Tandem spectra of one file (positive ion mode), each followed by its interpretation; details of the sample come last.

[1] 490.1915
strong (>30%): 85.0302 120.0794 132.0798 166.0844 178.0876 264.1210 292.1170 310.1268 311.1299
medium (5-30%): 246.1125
C21H32NO12+; most likely C21H31NO12 as [M+H]+. No structure assigned. Likely class: Carboxylic acids and derivatives. Confidence 0.94. tR 1.0 min.
Peak formulas, by exact mass: 132.0798 C9H10N+ | 246.1125 C14H16NO3+ | 264.1210 C14H18NO4+ | 292.1170 C15H18NO5+ | 310.1268 C15H20NO6+
Candidates for C21H31NO12 [M+H]+, with the chance of each: O=C(O)C(Cc1ccccc1)NCC1(O)OCC(O)C(OC2OC(CO)C(O)C(O)C2O)C1O: 0.24 | O=C(O)C(Cc1ccccc1)NCC1(O)OC(CO)C(OC2OC(CO)C(O)C(O)C2O)C1O (in silico): 0.06 | not listed: 0.70

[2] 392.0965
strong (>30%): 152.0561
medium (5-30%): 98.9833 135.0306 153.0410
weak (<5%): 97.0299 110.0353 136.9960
C12H19N5O8P+; most likely C12H18N5O8P as [M+H]+. No structure assigned. Confidence 0.94. tR 1.8 min.
Peak formulas, by exact mass: 98.9833 H4O4P+ | 152.0561 C5H6N5O+
Candidates for C12H18N5O8P [M+H]+, with the chance of each: CCOP(=O)(O)OCC1OC(n2cnc3c(=O)[nH]c(N)nc32)C(O)C1O (in silico): 0.05 | CCOP(=O)(O)OC1C(CO)OC(n2cnc3c(=O)[nH]c(N)nc32)C1O: 0.04 | CCC1(n2cnc3c(=O)[nH]c(N)nc32)OC(CO)C(OP(=O)(O)O)C1O: 0.03 | not listed: 0.88

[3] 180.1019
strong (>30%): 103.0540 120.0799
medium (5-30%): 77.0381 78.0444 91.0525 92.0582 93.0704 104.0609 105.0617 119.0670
C10H14NO2+; most likely C10H13NO2 as [M+H]+. No structure assigned. Confidence 0.97. tR 2.6 min.
Peak formulas, by exact mass: 77.0381 C6H5+ | 93.0704 C7H9+ loss of C3H5NO2 | 103.0540 C8H7+ loss of C2H7NO2 | 120.0799 C8H10N+ loss of C2H4O2
Candidates for C10H13NO2 [M+H]+, with the chance of each: Methyl l-phenylalaninate, COC(=O)C(N)Cc1ccccc1: 0.22 | N-(2-hydroxy-2-phenylethyl)acetamide, CC(=O)NCC(O)c1ccccc1: 0.03 | not listed: 0.75

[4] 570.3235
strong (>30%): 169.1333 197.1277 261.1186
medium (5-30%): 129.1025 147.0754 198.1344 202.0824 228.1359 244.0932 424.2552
C25H44N7O8+; most likely C25H43N7O8 as [M+H]+. No structure assigned. Confidence 0.93. tR 2.7 min.
Peak formulas, by exact mass: 129.1025 C6H13N2O+ | 147.0754 C5H11N2O3+ | 169.1333 C9H17N2O+ | 197.1277 C10H17N2O2+ | 198.1344 C8H16N5O+ | 261.1186 C9H17N4O5+ | 424.2552 C20H34N5O5+

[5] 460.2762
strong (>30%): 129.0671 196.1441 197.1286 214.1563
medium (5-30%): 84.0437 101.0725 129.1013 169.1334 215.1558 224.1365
C20H38N5O7+; most likely C20H37N5O7 as [M+H]+. No structure assigned. Confidence 0.93. tR 2.8 min.
Peak formulas, by exact mass: 84.0437 C4H6NO+ | 129.1013 C6H13N2O+ | 169.1334 C9H17N2O+ | 196.1441 C10H18N3O+ | 197.1286 C10H17N2O2+

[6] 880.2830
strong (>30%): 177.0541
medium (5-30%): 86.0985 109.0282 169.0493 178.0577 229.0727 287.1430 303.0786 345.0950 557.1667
COc1cc(C=CC(=O)OCC2OC(COC(C)=O)(OC3OC(COC(C)=O)C(OC(C)=O)C(O)C3OC(C)=O)C(OC(=O)C=Cc3ccc(O)c(OC)c3)C2O)ccc1O or a close isomer (C40H46O21, [M+NH4]+). Confidence 0.93. tR 5.3 min.
Peak formulas, by exact mass: 109.0282 C6H5O2+ | 169.0493 C8H9O4+ | 177.0541 C10H9O3+ | 287.1430 C21H19O+ | 345.0950 C18H17O7+ | 557.1667 C28H29O12+
Candidates for C40H46O21 [M+NH4]+, with the chance of each: COc1cc(C=CC(=O)OCC2OC(COC(C)=O)(OC3OC(COC(C)=O)C(OC(C)=O)C(O)C3OC(C)=O)C(OC(=O)C=Cc3ccc(O)c(OC)c3)C2O)ccc1O: 0.40 | COc1cc(C=CC(=O)OCC2OC(COC(C)=O)(OC3OC(COC(C)=O)C(O)C(OC(C)=O)C3OC(C)=O)C(OC(=O)C=Cc3ccc(O)c(OC)c3)C2O)ccc1O: 0.23 | COc1cc(C=CC(=O)OCC2OC(COC(C)=O)(OC3OC(COC(C)=O)C(OC(C)=O)C(OC(C)=O)C3O)C(OC(=O)C=Cc3ccc(O)c(OC)c3)C2O)ccc1O: 0.17 | not listed: 0.20

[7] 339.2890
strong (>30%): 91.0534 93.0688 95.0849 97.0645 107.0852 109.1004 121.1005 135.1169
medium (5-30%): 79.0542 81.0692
Composition C21H39O3+; not identified further. Likely class: Glycerolipids. Confidence 1.00. tR 8.2 min.
Peak formulas, by exact mass: 79.0542 C6H7+ | 81.0692 C6H9+ | 91.0534 C7H7+ | 93.0688 C7H9+ | 95.0849 C7H11+ | 97.0645 C6H9O+ | 107.0852 C8H11+ | 109.1004 C8H13+ | 121.1005 C9H13+ | 135.1169 C10H15+

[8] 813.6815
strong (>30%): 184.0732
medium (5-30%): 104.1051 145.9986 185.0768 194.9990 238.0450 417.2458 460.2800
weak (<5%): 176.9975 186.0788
sphingomyelin; SM 42:2;O2; C47H93N2O6P; [M+H]+. Sum composition; the individual chains are not resolved. tR 9.1 min.
Peak formulas, by exact mass: 184.0732 C5H15NO4P+ | 460.2800 C23H43NO6P+

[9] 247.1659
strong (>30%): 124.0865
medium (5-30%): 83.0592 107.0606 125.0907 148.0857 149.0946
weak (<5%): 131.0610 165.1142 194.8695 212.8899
Ion formula probably C12H19N6+. Confidence 0.74. tR 13.3 min.
Peak formulas, by exact mass: 83.0592 C4H7N2+ | 107.0606 C6H7N2+ | 124.0865 C6H10N3+ | 148.0857 C8H10N3+ loss of C4H9N3

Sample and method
Sample origin: Mus musculus
Acquired on: maXis
Health: healthy
Material: stomach
Background: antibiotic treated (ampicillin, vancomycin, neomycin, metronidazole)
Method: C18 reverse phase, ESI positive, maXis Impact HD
Treatment: gavage of Taurocholic acid
Extract: methanol-water (7:3)
Data set: Antibiotic Mice All Tissue
